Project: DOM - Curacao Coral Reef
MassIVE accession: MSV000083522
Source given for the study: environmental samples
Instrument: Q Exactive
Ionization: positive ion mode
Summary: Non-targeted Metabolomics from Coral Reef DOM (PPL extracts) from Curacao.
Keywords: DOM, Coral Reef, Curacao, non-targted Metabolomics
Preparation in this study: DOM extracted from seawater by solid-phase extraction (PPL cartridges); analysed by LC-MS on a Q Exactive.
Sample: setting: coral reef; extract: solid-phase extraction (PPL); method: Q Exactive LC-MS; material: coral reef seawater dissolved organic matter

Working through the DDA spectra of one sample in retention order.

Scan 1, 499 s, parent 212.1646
strong (>30%): 83.086 [C6H11+] 149.133 [C11H17+ loss of CH5NO2] 166.159 [C11H20N+ loss of CH2O2] 212.164 [C12H22NO2+ precursor]
medium (5-30%): 81.070 [C6H9+] 93.070 [C7H9+] 95.086 [C7H11+] 107.086 [C8H11+] 121.101 [C9H13+ loss of C3H9NO2] 167.143 [C11H19O+ loss of CH3NO]
-> The ion is C12H22NO2+. Confidence 1.00.

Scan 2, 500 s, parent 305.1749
strong (>30%): 287.164 [C18H23O3+ loss of H2O] 305.174 [C18H25O4+ precursor]
medium (5-30%): 107.085 [C8H11+] 109.101 [C8H13+] 119.085 [C9H11+] 126.091 145.101 [C11H13+] 159.117 [C12H15+] 189.127 [C13H17O+] 245.154 [C16H21O2+ loss of C2H4O2]
-> The ion is C18H25O4+. Confidence 1.00.

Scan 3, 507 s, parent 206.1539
strong (>30%): 100.076 [C5H10NO+] 119.049 [C8H7O+ loss of C5H13N] 133.065 [C9H9O+ loss of C4H11N] 206.154 [C13H20NO+ precursor]
weak (<5%): 105.070 [C8H9+]
-> Likely formula C13H19NO ([M+H]+, ion C13H20NO+). Class: Benzene and substituted derivatives. Confidence 0.98.

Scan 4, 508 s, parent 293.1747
strong (>30%): 107.086 [C8H11+] 125.060 [C7H9O2+] 133.101 [C10H13+] 157.101 [C12H13+] 159.117 [C12H15+] 187.148 [C14H19+] 197.132 [C15H17+ loss of C2H8O4] 215.143 [C15H19O+ loss of C2H6O3] 275.164 [C17H23O3+ loss of H2O] 293.174 [C17H25O4+ precursor]
-> The ion is C17H25O4+. Confidence 1.00.

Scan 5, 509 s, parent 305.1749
strong (>30%): 227.143 [C16H19O+ loss of C2H6O3] 273.149 [C17H21O3+ loss of CH4O] 287.165 [C18H23O3+ loss of H2O] 305.174 [C18H25O4+ precursor]
medium (5-30%): 107.086 [C8H11+] 171.080 [C12H11O+] 199.148 [C15H19+] 209.133 [C16H17+ loss of C2H8O4] 241.159 [C17H21O+ loss of CH2O2 + H2O] 259.169 [C17H23O2+ loss of CH2O2]
-> Likely formula C18H24O4 ([M+H]+, ion C18H25O4+). Confidence 0.82.

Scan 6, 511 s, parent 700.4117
strong (>30%): 99.044 [C5H7O2+]
medium (5-30%): 89.060 [C4H9O2+] 133.086 [C6H13O3+]
weak (<5%): 99.081 [C6H11O+] 143.070 [C7H11O3+]
-> Likely formula C32H58O15 ([M+NH4]+, ion C32H62NO15+). Confidence 0.98.

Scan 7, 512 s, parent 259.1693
strong (>30%): 145.101 [C11H13+] 157.101 [C12H13+] 159.117 [C12H15+] 199.148 [C15H19+ loss of C2H4O2] 259.169 [C17H23O2+ precursor]
medium (5-30%): 105.070 [C8H9+] 131.085 [C10H11+] 171.117 [C13H15+ loss of C4H8O2] 199.112 [C14H15O+ loss of C3H8O] 241.157
-> The ion is C17H23O2+. Confidence 1.00. Co-elutes with 5, which gives this ion as a fragment: possibly formed in the source.

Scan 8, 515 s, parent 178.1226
strong (>30%): 122.060 [C7H8NO+ loss of C4H8] 178.122 [C11H16NO+ precursor]
medium (5-30%): 94.065 [C6H8N+ loss of C5H8O]
-> Likely formula C11H15NO ([M+H]+, ion C11H16NO+). Class: Benzene and substituted derivatives. Confidence 0.99.

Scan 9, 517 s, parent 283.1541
strong (>30%): 223.133 [C13H19O3+ loss of C2H4O2] 251.128 [C14H19O4+ loss of CH4O]
medium (5-30%): 123.044 [C7H7O2+] 125.060 [C7H9O2+] 167.070 [C9H11O3+]
-> The ion is C15H23O5+. Confidence 1.00.

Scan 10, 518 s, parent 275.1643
strong (>30%): 95.086 [C7H11+] 215.143 [C15H19O+ loss of C2H4O2] 257.153 [C17H21O2+ loss of H2O] 275.163 [C17H23O3+ precursor]
medium (5-30%): 99.080 123.080 [C8H11O+] 145.101 [C11H13+] 159.117 [C12H15+] 205.122 221.153
-> Level 3: related to the [M+H]+ ion of Damsin, C=C1C(=O)OC2C1CCC(C)C1CCC(=O)C12C, with +C2H2 (+26.0157 Da). Likely C17H22O3, observed as [M+H]+. Treat the relationship as a lead only.

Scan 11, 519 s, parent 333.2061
strong (>30%): 95.085 [C7H11+] 107.085 [C8H11+] 109.101 [C8H13+] 119.085 [C9H11+] 159.117 [C12H15+] 297.185 [C20H25O2+ loss of 2 H2O] 315.195 [C20H27O3+ loss of H2O] 333.204 [C20H29O4+ precursor]
medium (5-30%): 133.101 [C10H13+] 145.101 [C11H13+]
-> Level 3: related to the [M+H]+ ion of 3,8,12,16-tetramethyl-7,18-dioxatricyclo[13.3.0.06,8]octadeca-2,11,15-trien-17-one, CC1=CCCC2(C)OC2CCC(C)=CC2OC(=O)C(C)=C2CC1, with +O (+15.9949 Da). Likely C20H28O4, observed as [M+H]+. The link is tentative.

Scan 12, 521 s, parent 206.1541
strong (>30%): 133.065 [C9H9O+ loss of C4H11N] 206.154 [C13H20NO+ precursor]
medium (5-30%): 100.076 [C5H10NO+] 119.049 [C8H7O+ loss of C5H13N] 164.107 [C10H14NO+ loss of C3H6] 165.091
-> Likely formula C13H19NO ([M+H]+, ion C13H20NO+). Class: Benzene and substituted derivatives. Confidence 0.97.

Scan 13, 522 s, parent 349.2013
strong (>30%): 95.086 [C7H11+] 107.086 [C8H11+] 109.101 [C8H13+] 119.086 [C9H11+] 155.107 [C9H15O2+] 285.185 [C19H25O2+ loss of CH2O2 + H2O] 331.191 [C20H27O4+ loss of H2O] 349.200 [C20H29O5+ precursor]
medium (5-30%): 145.101 [C11H13+] 157.102 [C12H13+]
-> Likely formula C20H28O5 ([M+H]+, ion C20H29O5+). Confidence 0.79.

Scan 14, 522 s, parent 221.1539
strong (>30%): 119.086 [C9H11+] 161.133 [C12H17+ loss of C2H4O2] 175.148 [C13H19+ loss of CH2O2] 203.143 [C14H19O+ loss of H2O] 221.154 [C14H21O2+ precursor]
medium (5-30%): 93.070 [C7H9+] 121.101 [C9H13+] 133.101 [C10H13+ loss of C4H8O2] 185.132 [C14H17+ loss of 2 H2O] 203.107
-> The ion is C14H21O2+. Confidence 0.99.

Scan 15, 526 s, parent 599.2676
strong (>30%): 599.266 [C27H44NaO13+ precursor]
medium (5-30%): 81.070 [C6H9+] 111.044 [C6H7O2+] 169.048 [C6H10NaO4+] 187.097 [C9H15O4+] 209.078 [C9H14NaO4+] 227.089 [C9H16NaO5+] 355.137 [C15H24NaO8+] 413.179 [C18H30NaO9+] 453.211 [C23H33O9+]
-> Likely formula C27H44O13 ([M+Na]+, ion C27H44NaO13+). Class: Carboxylic acids and derivatives. Confidence 0.94.

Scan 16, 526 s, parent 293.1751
strong (>30%): 107.086 [C8H11+] 119.086 [C9H11+] 133.101 [C10H13+] 145.101 [C11H13+] 159.117 [C12H15+] 201.164 229.159 [C16H21O+ loss of CH2O2 + H2O] 257.154 [C17H21O2+ loss of 2 H2O] 275.164 [C17H23O3+ loss of H2O] 293.174 [C17H25O4+ precursor]
-> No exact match. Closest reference: Dihydroartemisinin, CC1CCC2C(C)C(O)OC3OC4(C)CCC1C32OO4 ([M+H-H2O]+ 267.1591), shifted by +26.0157 (+C2H2). Ion formula C17H25O4+. The formula is firmer than the structure.

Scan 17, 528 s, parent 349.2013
strong (>30%): 109.101 [C8H13+] 331.191 [C20H27O4+ loss of H2O] 349.201 [C20H29O5+ precursor]
medium (5-30%): 95.085 [C7H11+] 107.085 [C8H11+] 135.080 [C9H11O+] 145.101 [C11H13+] 171.116 [C13H15+] 285.185 [C19H25O2+ loss of CH2O2 + H2O] 313.180 [C20H25O3+ loss of 2 H2O]
-> Likely formula C20H28O5 ([M+H]+, ion C20H29O5+). Confidence 0.84.

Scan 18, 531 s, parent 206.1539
strong (>30%): 133.065 [C9H9O+ loss of C4H11N] 206.154 [C13H20NO+ precursor]
medium (5-30%): 100.076 [C5H10NO+] 119.049 [C8H7O+ loss of C5H13N]
-> Likely formula C13H19NO ([M+H]+, ion C13H20NO+). Class: Benzene and substituted derivatives. Confidence 0.99.

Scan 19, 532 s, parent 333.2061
strong (>30%): 95.085 [C7H11+] 105.070 [C8H9+] 107.085 [C8H11+] 109.101 [C8H13+] 119.086 [C9H11+] 133.101 [C10H13+] 145.101 [C11H13+] 159.117 [C12H15+] 315.195 [C20H27O3+ loss of H2O] 333.204 [C20H29O4+ precursor]
-> Level 3: related to the [M+H-H2O]+ ion of 7-hydroxy-10-(hydroxymethyl)-4,8,11,15-tetramethylbicyclo[11.2.0]pentadeca-4,8,14-trien-6-one, CC1=CC(=O)C(O)C(C)=CC(CO)C(C)CC2C=C(C)C2CC1, with +O2 (+31.9898 Da). Ion formula C20H29O4+. Treat the relationship as a lead only.

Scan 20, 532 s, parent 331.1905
strong (>30%): 313.179 [C20H25O3+ loss of H2O] 331.189 [C20H27O4+ precursor]
medium (5-30%): 81.070 [C6H9+] 93.070 [C7H9+] 107.085 [C8H11+] 109.101 [C8H13+] 119.085 [C9H11+] 121.101 [C9H13+] 285.185 [C19H25O2+ loss of CH2O2] 295.168 [C20H23O2+ loss of 2 H2O]
-> The ion is C20H27O4+. Confidence 1.00.

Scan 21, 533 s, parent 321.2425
strong (>30%): 95.086 [C7H11+] 107.086 [C8H11+] 121.101 [C9H13+] 133.101 [C10H13+] 147.116 [C11H15+] 157.101 [C12H13+] 159.117 [C12H15+] 187.148 [C14H19+] 213.163 303.196
-> Likely formula C20H32O3 ([M+H]+, ion C20H33O3+). Confidence 0.81.

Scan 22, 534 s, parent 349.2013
strong (>30%): 123.080 [C8H11O+] 349.201 [C20H29O5+ precursor]
medium (5-30%): 81.034 [C5H5O+] 95.085 [C7H11+] 109.101 [C8H13+] 219.102 [C13H15O3+] 257.154 [C17H21O2+ loss of C3H8O3] 285.185 [C19H25O2+ loss of CH2O2 + H2O] 313.180 [C20H25O3+ loss of 2 H2O] 331.190 [C20H27O4+ loss of H2O]
-> The ion is C20H29O5+. Confidence 1.00.

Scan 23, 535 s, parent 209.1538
strong (>30%): 81.070 [C6H9+] 95.086 [C7H11+] 105.070 [C8H9+] 107.086 [C8H11+] 133.101 [C10H13+ loss of C3H8O2] 151.112 [C10H15O+ loss of C3H6O] 173.132 [C13H17+ loss of 2 H2O]
medium (5-30%): 97.065 [C6H9O+] 131.086 [C10H11+ loss of C3H10O2] 191.143 [C13H19O+ loss of H2O]
-> The ion is C13H21O2+. Confidence 1.00.

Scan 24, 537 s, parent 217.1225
strong (>30%): 111.044 [C6H7O2+] 157.101 [C12H13+ loss of C2H4O2] 171.117 [C13H15+ loss of CH2O2] 189.127 [C13H17O+ loss of CO] 217.123 [C14H17O2+ precursor]
medium (5-30%): 77.006 83.049 [C5H7O+] 156.093 [C12H12+•] 175.112 [C12H15O+ loss of C2H2O] 199.112 [C14H15O+ loss of H2O]
-> The ion is C14H17O2+. Confidence 1.00.

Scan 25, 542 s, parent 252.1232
strong (>30%): 196.060 [C9H10NO4+ loss of C4H8] 224.092 [C11H14NO4+ loss of C2H4] 252.123 [C13H18NO4+ precursor]
weak (<5%): 217.159
-> The ion is C13H18NO4+. Class: Pyridines and derivatives. Confidence 1.00.

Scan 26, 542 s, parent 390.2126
strong (>30%): 111.044 [C6H7O2+] 187.096 [C9H15O4+] 373.186 [C18H29O8+ loss of NH3]
medium (5-30%): 83.049 [C5H7O+] 101.060 [C5H9O2+] 129.055 [C6H9O3+] 169.086 [C9H13O3+] 227.128 [C12H19O4+] 245.138 [C12H21O5+]
weak (<5%): 147.065 [C6H11O4+]
-> The ion is C18H32NO8+. Class: Carboxylic acids and derivatives. Confidence 1.00.

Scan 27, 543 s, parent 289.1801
strong (>30%): 149.060 [C9H9O2+] 271.169 [C18H23O2+ loss of H2O] 289.181 [C18H25O3+ precursor]
medium (5-30%): 107.085 [C8H11+] 121.101 [C9H13+] 145.101 [C11H13+] 149.096 [C10H13O+] 189.127 [C13H17O+] 191.106 [C12H15O2+ loss of C6H10O] 229.158 [C16H21O+ loss of C2H4O2]
-> The ion is C18H25O3+. Confidence 1.00.

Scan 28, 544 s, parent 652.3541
strong (>30%): 111.044 [C6H7O2+] 187.096 [C9H15O4+] 245.138 [C12H21O5+]
medium (5-30%): 101.060 [C5H9O2+] 129.055 [C6H9O3+] 169.086 [C9H13O3+] 227.128 [C12H19O4+] 373.186 [C18H29O8+] 431.227 [C21H35O9+] 617.316 [C30H49O13+ loss of H2O + NH3]
-> Likely formula C30H50O14 ([M+NH4]+, ion C30H54NO14+). Class: Carboxylic acids and derivatives. Confidence 0.92.

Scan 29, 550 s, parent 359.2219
strong (>30%): 81.070 [C6H9+] 95.086 [C7H11+] 105.070 [C8H9+] 107.086 [C8H11+] 109.101 [C8H13+] 119.086 [C9H11+] 145.101 [C11H13+] 157.101 [C12H13+] 299.200 [C20H27O2+ loss of C2H4O2] 359.220 [C22H31O4+ precursor]
-> The ion is C22H31O4+. Confidence 1.00.

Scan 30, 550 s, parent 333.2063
strong (>30%): 109.101 [C8H13+] 135.080 269.190 [C19H25O+ loss of CH2O2 + H2O] 287.200 [C19H27O2+ loss of CH2O2] 315.195 [C20H27O3+ loss of H2O] 333.204 [C20H29O4+ precursor]
medium (5-30%): 93.070 [C7H9+] 159.117 [C12H15+] 241.195 297.185 [C20H25O2+ loss of 2 H2O]
-> Level 3: related to the [M+H-H2O]+ ion of 12,15-dihydroxy-7-methyl-8-oxabicyclo[11.3.0]hexadeca-2,10-dien-9-one, CC1CCCC=CC2CC(O)CC2C(O)C=CC(=O)O1, with +C4H6O (+70.0419 Da). Ion formula C20H29O4+. The scaffold is a hypothesis.

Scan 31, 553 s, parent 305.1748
strong (>30%): 195.065 [C10H11O4+] 305.175 [C18H25O4+ precursor]
medium (5-30%): 81.070 [C6H9+] 101.023 [C4H5O3+] 105.070 [C8H9+] 107.085 [C8H11+] 119.085 [C9H11+] 125.023 [C6H5O3+] 179.107 [C11H15O2+] 287.164 [C18H23O3+ loss of H2O]
-> The ion is C18H25O4+. Confidence 0.97.

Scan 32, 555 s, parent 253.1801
strong (>30%): 81.070 [C6H9+] 95.086 [C7H11+] 121.101 [C9H13+] 159.117 [C12H15+ loss of C3H10O3] 175.148 [C13H19+ loss of C2H6O3] 199.148 [C15H19+ loss of 3 H2O] 217.159 [C15H21O+ loss of 2 H2O] 235.169 [C15H23O2+ loss of H2O]
medium (5-30%): 93.070 [C7H9+] 107.086 [C8H11+]
-> Likely formula C15H24O3 ([M+H]+, ion C15H25O3+). Confidence 0.93.

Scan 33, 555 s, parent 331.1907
strong (>30%): 313.180 [C20H25O3+ loss of H2O] 331.190 [C20H27O4+ precursor]
medium (5-30%): 81.070 [C6H9+] 95.086 [C7H11+] 107.085 [C8H11+] 109.101 [C8H13+] 119.086 [C9H11+] 133.101 [C10H13+] 145.101 [C11H13+] 285.185 [C19H25O2+ loss of CH2O2]
-> The ion is C20H27O4+. Confidence 1.00.

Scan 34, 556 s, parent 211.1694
strong (>30%): 211.169 [C13H23O2+ precursor]
medium (5-30%): 107.085 [C8H11+] 135.117 [C10H15+ loss of C3H8O2] 155.107 [C9H15O2+ loss of C4H8] 175.148 [C13H19+ loss of 2 H2O]
weak (<5%): 93.070 [C7H9+] 105.070 [C8H9+] 119.085 133.101 [C10H13+ loss of C3H10O2] 139.075 [C8H11O2+ loss of C5H12]
-> The ion is C13H23O2+. Confidence 1.00.

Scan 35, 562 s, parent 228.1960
strong (>30%): 81.070 [C6H9+] 83.086 [C6H11+] 95.085 [C7H11+] 109.101 [C8H13+] 175.148 [C13H19+ loss of 2 H2O + NH3]
medium (5-30%): 93.070 [C7H9+] 97.101 [C7H13+] 119.085 [C9H11+] 133.101 [C10H13+ loss of C3H13NO2] 193.159 [C13H21O+ loss of H2O + NH3]
-> The ion is C13H26NO2+. Class: Fatty Acyls. Confidence 1.00.

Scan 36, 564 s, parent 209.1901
strong (>30%): 95.085 [C7H11+] 125.096 [C8H13O+ loss of C6H12] 135.117 [C10H15+ loss of C4H10O] 153.127 [C10H17O+ loss of C4H8] 209.190 [C14H25O+ precursor]
medium (5-30%): 83.086 [C6H11+] 85.101 [C6H13+] 107.085 [C8H11+] 109.101 [C8H13+] 167.143 [C11H19O+ loss of C3H6]
-> The ion is C14H25O+. Confidence 1.00.

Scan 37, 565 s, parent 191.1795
strong (>30%): 135.117 [C10H15+ loss of C4H8]
medium (5-30%): 83.086 [C6H11+] 91.054 [C7H7+] 93.070 [C7H9+ loss of C7H14] 107.085 [C8H11+ loss of C6H12] 109.101 [C8H13+ loss of C6H10] 119.085 [C9H11+ loss of C5H12] 121.101 [C9H13+ loss of C5H10] 149.132 [C11H17+ loss of C3H6] 191.179 [C14H23+ precursor]
-> The ion is C14H23+. Confidence 1.00.

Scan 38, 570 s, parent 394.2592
strong (>30%): 243.138 299.201 [C20H27O2+ loss of C2H9NO3]
medium (5-30%): 81.070 [C6H9+] 105.070 [C8H9+] 109.101 [C8H13+] 145.101 [C11H13+] 157.101 [C12H13+] 177.091 [C11H13O2+] 257.154 359.222 [C22H31O4+ loss of H2O + NH3]
-> Likely formula C22H32O5 ([M+NH4]+, ion C22H36NO5+). Confidence 0.98.
